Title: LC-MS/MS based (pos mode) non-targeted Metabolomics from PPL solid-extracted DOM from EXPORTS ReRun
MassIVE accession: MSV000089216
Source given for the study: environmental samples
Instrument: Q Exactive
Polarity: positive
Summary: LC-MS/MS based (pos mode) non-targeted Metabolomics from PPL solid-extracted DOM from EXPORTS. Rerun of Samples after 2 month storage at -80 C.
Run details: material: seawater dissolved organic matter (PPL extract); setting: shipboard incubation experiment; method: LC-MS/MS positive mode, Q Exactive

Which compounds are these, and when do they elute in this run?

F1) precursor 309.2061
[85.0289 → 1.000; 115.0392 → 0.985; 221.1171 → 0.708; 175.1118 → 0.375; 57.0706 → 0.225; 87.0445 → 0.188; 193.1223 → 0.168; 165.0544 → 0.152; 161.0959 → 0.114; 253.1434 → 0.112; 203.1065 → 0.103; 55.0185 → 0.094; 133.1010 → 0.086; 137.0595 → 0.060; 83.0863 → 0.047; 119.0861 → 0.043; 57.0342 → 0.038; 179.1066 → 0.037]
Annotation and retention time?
Likely formula C18H28O4 ([M+H]+, ion C18H29O4+). tR 10.0 min.
Peak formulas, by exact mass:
55.0185 C3H3O+
57.0706 C4H9+
83.0863 C6H11+
85.0289 C4H5O2+
87.0445 C4H7O2+
115.0392 C5H7O3+ loss of C13H22O
119.0861 C9H11+ loss of C9H18O4
133.1010 C10H13+ loss of C8H16O4
137.0595 C8H9O2+ loss of C10H20O2
161.0959 C11H13O+ loss of C7H16O3
165.0544 C9H9O3+ loss of C9H20O
175.1118 C12H15O+ loss of C6H14O3
193.1223 C12H17O2+ loss of C6H12O2
221.1171 C13H17O3+ loss of C5H12O
253.1434 C14H21O4+ loss of C4H8

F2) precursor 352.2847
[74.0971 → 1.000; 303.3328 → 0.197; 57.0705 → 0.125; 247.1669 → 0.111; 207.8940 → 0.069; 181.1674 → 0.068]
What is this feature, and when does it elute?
The ion is C21H38NO3+. tR 10.0 min.
Peak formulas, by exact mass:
57.0705 C4H9+

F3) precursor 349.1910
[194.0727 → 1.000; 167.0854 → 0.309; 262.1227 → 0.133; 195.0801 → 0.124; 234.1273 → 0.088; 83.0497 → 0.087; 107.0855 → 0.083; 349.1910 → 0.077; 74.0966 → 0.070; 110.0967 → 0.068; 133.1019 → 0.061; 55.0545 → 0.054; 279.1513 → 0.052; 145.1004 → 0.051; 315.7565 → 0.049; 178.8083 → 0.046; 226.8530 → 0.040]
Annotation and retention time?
The ion is C22H25N2O2+. tR 9.1 min.
Peak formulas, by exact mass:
55.0545 C4H7+
74.0966 C4H12N+
83.0497 C5H7O+
107.0855 C8H11+
110.0967 C7H12N+
133.1019 C10H13+
167.0854 C13H11+ loss of C9H14N2O2
194.0727 C14H10O+•
195.0801 C14H11O+ loss of C8H14N2O
234.1273 C17H16N+ loss of C5H9NO2
262.1227 C18H16NO+ loss of C4H9NO
349.1910 C22H25N2O2+ (precursor)

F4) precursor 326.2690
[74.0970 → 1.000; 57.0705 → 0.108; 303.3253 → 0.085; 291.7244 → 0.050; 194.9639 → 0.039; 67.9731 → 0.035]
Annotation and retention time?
The ion is C19H36NO3+. tR 8.1 min.
Peak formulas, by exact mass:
57.0705 C4H9+
74.0970 C4H12N+

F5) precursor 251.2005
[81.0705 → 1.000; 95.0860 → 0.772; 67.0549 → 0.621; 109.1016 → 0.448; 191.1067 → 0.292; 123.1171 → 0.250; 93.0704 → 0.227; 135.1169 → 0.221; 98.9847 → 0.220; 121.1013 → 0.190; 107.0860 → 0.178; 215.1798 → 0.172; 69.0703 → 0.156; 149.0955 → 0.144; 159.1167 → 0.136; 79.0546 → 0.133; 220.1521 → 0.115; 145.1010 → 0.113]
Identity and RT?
The ion is C16H27O2+. tR 9.2 min.
Peak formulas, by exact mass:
67.0549 C5H7+ loss of C11H20O2
69.0703 C5H9+ loss of C11H18O2
79.0546 C6H7+ loss of C10H20O2
81.0705 C6H9+ loss of C10H18O2
93.0704 C7H9+ loss of C9H18O2
95.0860 C7H11+ loss of C9H16O2
107.0860 C8H11+ loss of C8H16O2
109.1016 C8H13+ loss of C8H14O2
121.1013 C9H13+ loss of C7H14O2
123.1171 C9H15+ loss of C7H12O2
135.1169 C10H15+ loss of C6H12O2
149.0955 C10H13O+ loss of C6H14O
215.1798 C16H23+ loss of 2 H2O

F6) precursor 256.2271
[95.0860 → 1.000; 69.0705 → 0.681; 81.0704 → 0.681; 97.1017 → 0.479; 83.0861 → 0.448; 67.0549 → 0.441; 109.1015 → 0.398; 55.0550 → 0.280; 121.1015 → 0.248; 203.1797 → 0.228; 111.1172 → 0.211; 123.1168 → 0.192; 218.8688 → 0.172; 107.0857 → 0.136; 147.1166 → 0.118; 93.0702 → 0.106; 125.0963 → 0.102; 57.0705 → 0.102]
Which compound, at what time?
Likely formula C15H26O2 ([M+NH4]+, ion C15H30NO2+). tR 9.8 min.
Peak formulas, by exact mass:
55.0550 C4H7+
57.0705 C4H9+ loss of C11H21NO2
67.0549 C5H7+ loss of C10H23NO2
69.0705 C5H9+ loss of C10H21NO2
81.0704 C6H9+ loss of C9H21NO2
83.0861 C6H11+ loss of C9H19NO2
93.0702 C7H9+ loss of C8H21NO2
95.0860 C7H11+ loss of C8H19NO2
97.1017 C7H13+ loss of C8H17NO2
107.0857 C8H11+ loss of C7H19NO2
109.1015 C8H13+ loss of C7H17NO2
111.1172 C8H15+ loss of C7H15NO2
121.1015 C9H13+ loss of C6H17NO2
123.1168 C9H15+ loss of C6H15NO2
125.0963 C8H13O+ loss of C7H17NO
203.1797 C15H23+ loss of 2 H2O + NH3

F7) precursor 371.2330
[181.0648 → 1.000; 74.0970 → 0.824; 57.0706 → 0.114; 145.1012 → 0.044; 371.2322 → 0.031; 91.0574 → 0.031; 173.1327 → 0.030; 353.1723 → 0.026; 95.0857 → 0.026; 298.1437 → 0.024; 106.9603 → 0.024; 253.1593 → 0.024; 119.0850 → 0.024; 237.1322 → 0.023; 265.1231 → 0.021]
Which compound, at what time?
Tentative composition C22H31N2O3+. tR 8.1 min.
Peak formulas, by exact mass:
57.0706 C4H9+
74.0970 C4H12N+
145.1012 C11H13+
181.0648 C13H9O+ loss of C9H22N2O2
371.2322 C22H31N2O3+ (precursor)

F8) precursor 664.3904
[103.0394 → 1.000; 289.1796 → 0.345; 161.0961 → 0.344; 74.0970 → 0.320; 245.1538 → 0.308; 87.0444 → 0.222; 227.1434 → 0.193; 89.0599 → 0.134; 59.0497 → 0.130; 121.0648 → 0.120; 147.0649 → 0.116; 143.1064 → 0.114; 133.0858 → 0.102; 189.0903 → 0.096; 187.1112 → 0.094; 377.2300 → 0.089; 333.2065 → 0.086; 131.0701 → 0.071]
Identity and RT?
The ion is C32H58NO13+. tR 7.9 min.
Peak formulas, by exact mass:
59.0497 C3H7O+
87.0444 C4H7O2+
89.0599 C4H9O2+
103.0394 C4H7O3+
121.0648 C8H9O+
131.0701 C6H11O3+
133.0858 C6H13O3+
143.1064 C8H15O2+
147.0649 C6H11O4+
161.0961 C11H13O+
187.1112 C13H15O+
227.1434 C16H19O+
245.1538 C16H21O2+
289.1796 C18H25O3+
333.2065 C20H29O4+

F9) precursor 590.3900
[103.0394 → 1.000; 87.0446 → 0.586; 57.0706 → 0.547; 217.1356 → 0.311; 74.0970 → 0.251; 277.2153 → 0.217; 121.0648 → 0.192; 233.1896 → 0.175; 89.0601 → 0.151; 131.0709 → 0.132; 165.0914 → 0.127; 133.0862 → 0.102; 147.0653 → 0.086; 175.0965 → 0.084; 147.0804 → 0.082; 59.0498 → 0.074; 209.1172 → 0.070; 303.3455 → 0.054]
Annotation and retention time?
The ion is C30H56NO10+. tR 10.0 min.
Peak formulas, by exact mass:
57.0706 C4H9+
59.0498 C3H7O+
87.0446 C4H7O2+
89.0601 C4H9O2+
103.0394 C4H7O3+
121.0648 C8H9O+
131.0709 C6H11O3+
133.0862 C6H13O3+
147.0653 C6H11O4+
147.0804 C10H11O+
165.0914 C10H13O2+
175.0965 C8H15O4+
209.1172 C12H17O3+
233.1896 C16H25O+

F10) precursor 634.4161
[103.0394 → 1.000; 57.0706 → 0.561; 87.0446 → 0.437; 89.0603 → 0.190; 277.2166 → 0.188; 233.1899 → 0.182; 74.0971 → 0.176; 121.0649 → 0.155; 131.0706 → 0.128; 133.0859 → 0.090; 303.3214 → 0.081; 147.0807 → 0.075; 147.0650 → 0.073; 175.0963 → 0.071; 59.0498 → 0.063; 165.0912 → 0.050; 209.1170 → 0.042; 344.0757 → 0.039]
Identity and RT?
Likely formula C32H56O11 ([M+NH4]+, ion C32H60NO11+). Class: Benzene and substituted derivatives. tR 10.0 min.
Peak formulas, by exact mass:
57.0706 C4H9+
59.0498 C3H7O+
87.0446 C4H7O2+
89.0603 C4H9O2+
103.0394 C4H7O3+
121.0649 C8H9O+
131.0706 C6H11O3+
133.0859 C6H13O3+
147.0650 C6H11O4+
147.0807 C10H11O+
165.0912 C10H13O2+
175.0963 C8H15O4+
209.1170 C12H17O3+
233.1899 C16H25O+
277.2166 C18H29O2+
Candidates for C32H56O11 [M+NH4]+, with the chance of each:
CC(C)(C)CC(C)(C)c1ccc(OCCOCCOCCOCCOCCOCCOCCOCCOCC(=O)O)cc1 (in silico) (0.09)
CCCCCCCCc1ccccc1OCCOCCOCCOCCOCCOCCOCCOCCOCC(=O)O (0.06)
CCCCCCCCc1ccc(OCCOCCOCCOCCOCCOCCOCCOCCOCC(=O)O)cc1 (0.03)
something else (0.82)

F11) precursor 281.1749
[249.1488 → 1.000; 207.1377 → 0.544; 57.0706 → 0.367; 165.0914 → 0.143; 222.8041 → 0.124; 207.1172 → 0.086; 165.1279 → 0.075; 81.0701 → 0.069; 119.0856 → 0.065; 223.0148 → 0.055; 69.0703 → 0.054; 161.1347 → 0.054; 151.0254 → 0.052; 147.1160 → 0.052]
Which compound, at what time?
The ion is C16H25O4+. tR 9.0 min.
Peak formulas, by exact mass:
57.0706 C4H9+
69.0703 C5H9+
81.0701 C6H9+
119.0856 C9H11+ loss of C7H14O4
165.0914 C10H13O2+ loss of C6H12O2
165.1279 C11H17O+ loss of C5H8O3
207.1377 C13H19O2+ loss of C3H6O2
249.1488 C15H21O3+ loss of CH4O

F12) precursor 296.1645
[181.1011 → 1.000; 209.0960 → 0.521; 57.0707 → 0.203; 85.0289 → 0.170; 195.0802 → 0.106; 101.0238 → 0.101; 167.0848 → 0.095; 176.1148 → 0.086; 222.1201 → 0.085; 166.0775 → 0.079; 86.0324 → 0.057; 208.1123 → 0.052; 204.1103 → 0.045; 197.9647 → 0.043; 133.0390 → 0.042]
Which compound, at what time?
The ion is C19H22NO2+. tR 9.1 min.
Peak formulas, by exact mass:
57.0707 C4H9+
85.0289 C4H5O2+
181.1011 C14H13+ loss of C5H9NO2
195.0802 C14H11O+ loss of C5H11NO
208.1123 C15H14N+ loss of C4H8O2
209.0960 C15H13O+ loss of C4H9NO

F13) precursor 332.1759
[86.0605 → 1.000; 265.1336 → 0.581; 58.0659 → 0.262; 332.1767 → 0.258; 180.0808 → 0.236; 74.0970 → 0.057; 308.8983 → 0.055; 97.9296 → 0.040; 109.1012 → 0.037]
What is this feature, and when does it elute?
C21H22N3O+ fits the precursor and fragments; [M+H]+ of C21H21N3O. Structure not assigned. tR 9.0 min.
Peak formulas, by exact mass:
58.0659 C3H8N+
74.0970 C4H12N+
86.0605 C4H8NO+
180.0808 C13H10N+ loss of C8H12N2O
265.1336 C17H17N2O+ loss of C4H5N
332.1767 C21H22N3O+ (precursor)

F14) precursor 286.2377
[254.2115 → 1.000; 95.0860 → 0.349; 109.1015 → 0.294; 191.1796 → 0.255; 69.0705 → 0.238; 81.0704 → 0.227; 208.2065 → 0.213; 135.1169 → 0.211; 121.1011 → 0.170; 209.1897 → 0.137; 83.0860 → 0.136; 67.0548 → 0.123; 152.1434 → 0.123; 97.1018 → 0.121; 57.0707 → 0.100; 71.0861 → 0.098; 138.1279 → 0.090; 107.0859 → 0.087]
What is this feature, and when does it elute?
Likely formula C16H31NO3 ([M+H]+, ion C16H32NO3+). tR 9.6 min.
Peak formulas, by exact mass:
57.0707 C4H9+
67.0548 C5H7+
69.0705 C5H9+
71.0861 C5H11+
81.0704 C6H9+
83.0860 C6H11+
95.0860 C7H11+ loss of C9H21NO3
97.1018 C7H13+ loss of C9H19NO3
107.0859 C8H11+ loss of C8H21NO3
109.1015 C8H13+ loss of C8H19NO3
121.1011 C9H13+ loss of C7H19NO3
135.1169 C10H15+ loss of C6H17NO3
138.1279 C9H16N+ loss of C7H16O3
152.1434 C10H18N+ loss of C6H14O3
191.1796 C14H23+ loss of C2H9NO3
208.2065 C14H26N+ loss of C2H6O3
209.1897 C14H25O+ loss of C2H7NO2
254.2115 C15H28NO2+ loss of CH4O

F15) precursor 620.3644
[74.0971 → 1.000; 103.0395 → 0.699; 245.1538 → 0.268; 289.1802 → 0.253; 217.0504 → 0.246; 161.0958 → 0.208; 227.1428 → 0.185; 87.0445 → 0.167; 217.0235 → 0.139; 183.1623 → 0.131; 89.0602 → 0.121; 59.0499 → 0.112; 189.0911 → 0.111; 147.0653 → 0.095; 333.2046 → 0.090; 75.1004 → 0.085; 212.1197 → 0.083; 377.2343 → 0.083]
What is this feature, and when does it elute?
The ion is C30H54NO12+. Class: Benzene and substituted derivatives. tR 7.9 min.
Peak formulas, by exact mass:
59.0499 C3H7O+
87.0445 C4H7O2+
89.0602 C4H9O2+
103.0395 C4H7O3+
147.0653 C6H11O4+
161.0958 C11H13O+
189.0911 C12H13O2+
217.0504 C12H9O4+
227.1428 C16H19O+
245.1538 C16H21O2+
289.1802 C18H25O3+

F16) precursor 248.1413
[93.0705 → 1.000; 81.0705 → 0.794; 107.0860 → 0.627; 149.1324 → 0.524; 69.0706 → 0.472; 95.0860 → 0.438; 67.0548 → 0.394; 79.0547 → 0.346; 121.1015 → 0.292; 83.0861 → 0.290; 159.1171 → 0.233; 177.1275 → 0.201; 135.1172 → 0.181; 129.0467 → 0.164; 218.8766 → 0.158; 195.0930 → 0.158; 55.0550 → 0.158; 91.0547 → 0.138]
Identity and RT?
The ion is C13H23KNO+. Another ion of the same compound would help confirm this. tR 8.4 min.
Peak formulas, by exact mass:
55.0550 C4H7+ loss of C9H16KNO
67.0548 C5H7+ loss of C8H16KNO
69.0706 C5H9+ loss of C8H14KNO
79.0547 C6H7+ loss of C7H16KNO
81.0705 C6H9+ loss of C7H14KNO
83.0861 C6H11+ loss of C7H12KNO
91.0547 C7H7+ loss of C6H16KNO
93.0705 C7H9+ loss of C6H14KNO
95.0860 C7H11+ loss of C6H12KNO
107.0860 C8H11+ loss of C5H12KNO
121.1015 C9H13+ loss of C4H10KNO
135.1172 C10H15+ loss of C3H8KNO
149.1324 C11H17+ loss of C2H6KNO
159.1171 C12H15+ loss of CH8KNO
177.1275 C12H17O+ loss of CH6KN

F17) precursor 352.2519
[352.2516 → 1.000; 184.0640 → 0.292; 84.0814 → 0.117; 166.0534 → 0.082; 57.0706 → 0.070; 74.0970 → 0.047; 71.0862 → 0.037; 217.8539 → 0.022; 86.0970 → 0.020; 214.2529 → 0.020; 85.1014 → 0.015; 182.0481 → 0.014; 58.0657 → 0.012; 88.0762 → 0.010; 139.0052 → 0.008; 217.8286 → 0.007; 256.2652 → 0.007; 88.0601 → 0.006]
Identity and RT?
The ion is C17H38NO4S+. tR 8.1 min.
Peak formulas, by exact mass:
57.0706 C4H9+
58.0657 C3H8N+
71.0862 C5H11+
74.0970 C4H12N+
84.0814 C5H10N+
85.1014 C6H13+
86.0970 C5H12N+
166.0534 C5H12NO3S+ loss of C12H26O
182.0481 C5H12NO4S+ loss of C12H26
184.0640 C5H14NO4S+ loss of C12H24
214.2529 C14H32N+ loss of C3H6O4S
352.2516 C17H38NO4S+ (precursor)
Candidates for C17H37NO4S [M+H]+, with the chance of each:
dodecyl-(2-hydroxy-3-sulfopropyl)-dimethylazanium, CCCCCCCCCCCC[N+](C)(C)CC(O)CS(=O)(=O)[O-] (0.30)
something else (0.70)

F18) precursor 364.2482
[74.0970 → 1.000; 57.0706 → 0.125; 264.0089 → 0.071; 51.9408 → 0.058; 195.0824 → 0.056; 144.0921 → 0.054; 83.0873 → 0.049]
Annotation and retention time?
The ion is C21H34NO4+. tR 8.2 min.
Peak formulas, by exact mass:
57.0706 C4H9+
74.0970 C4H12N+

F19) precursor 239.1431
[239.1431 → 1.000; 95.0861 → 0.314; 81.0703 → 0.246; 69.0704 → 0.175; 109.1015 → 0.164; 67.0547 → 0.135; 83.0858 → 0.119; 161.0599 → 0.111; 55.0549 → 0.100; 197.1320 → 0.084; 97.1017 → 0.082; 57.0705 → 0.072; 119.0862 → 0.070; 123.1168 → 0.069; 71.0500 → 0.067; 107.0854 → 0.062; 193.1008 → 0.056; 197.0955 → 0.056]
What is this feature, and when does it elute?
The ion is C17H19O+. tR 9.6 min.
Peak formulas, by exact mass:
55.0549 C4H7+ loss of C13H12O
57.0705 C4H9+ loss of C13H10O
67.0547 C5H7+ loss of C12H12O
69.0704 C5H9+ loss of C12H10O
71.0500 C4H7O+ loss of C13H12
81.0703 C6H9+ loss of C11H10O
83.0858 C6H11+ loss of C11H8O
95.0861 C7H11+ loss of C10H8O
97.1017 C7H13+ loss of C10H6O
107.0854 C8H11+ loss of C9H8O
109.1015 C8H13+ loss of C9H6O
119.0862 C9H11+ loss of C8H8O
123.1168 C9H15+ loss of C8H4O
193.1008 C15H13+ loss of C2H6O
239.1431 C17H19O+ (precursor)
